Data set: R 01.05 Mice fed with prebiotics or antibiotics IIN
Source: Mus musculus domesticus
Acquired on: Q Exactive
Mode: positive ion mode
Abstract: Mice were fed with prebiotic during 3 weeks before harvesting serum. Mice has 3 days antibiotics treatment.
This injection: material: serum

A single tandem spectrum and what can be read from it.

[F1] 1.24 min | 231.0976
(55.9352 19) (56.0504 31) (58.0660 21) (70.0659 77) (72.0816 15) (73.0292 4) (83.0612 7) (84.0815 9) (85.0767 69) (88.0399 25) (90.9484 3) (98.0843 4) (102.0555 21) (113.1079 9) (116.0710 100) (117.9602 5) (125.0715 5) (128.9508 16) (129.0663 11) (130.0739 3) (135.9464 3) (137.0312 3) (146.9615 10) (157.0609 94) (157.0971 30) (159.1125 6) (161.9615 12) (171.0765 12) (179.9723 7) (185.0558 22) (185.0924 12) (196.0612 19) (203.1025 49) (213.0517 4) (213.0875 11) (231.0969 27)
Ion C9H15N2O5+, likely [M+H]+ of C9H14N2O5; structure open. Likely class: Carboxylic acids and derivatives.
Structure candidates for C9H14N2O5 [M+H]+, most likely first: Aspartyl-proline, NC(CC(=O)O)C(=O)N1CCCC1C(=O)O: 0.39 | H-Pro-Asp-OH, O=C(O)CC(NC(=O)C1CCCN1)C(=O)O: 0.05 | something else: 0.56
Assigned peaks: 231.0969: C9H15N2O5+ precursor | 213.0875: C9H13N2O4+ (H2O lost) | 196.0612: C9H10NO4+ (H2O + NH3 lost) | 185.0924: C8H13N2O3+ (CH2O2 lost) | 185.0558: C7H9N2O4+ (C2H6O lost) | 171.0765: C7H11N2O3+ (C2H4O2 lost) | 157.0971: C7H13N2O2+ (C2H2O3 lost) | 157.0609: C6H9N2O3+ (C3H6O2 lost) | 129.0663: C5H9N2O2+ | 125.0715: C6H9N2O+ | 116.0710: C5H10NO2+ | 113.1079: C6H13N2+ | 102.0555: C4H8NO2+ | 88.0399: C3H6NO2+ | 85.0767: C4H9N2+ | 84.0815: C5H10N+ | 83.0612: C4H7N2+ | 72.0816: C4H10N+ | 70.0659: C4H8N+ | 58.0660: C3H8N+ | 56.0504: C3H6N+
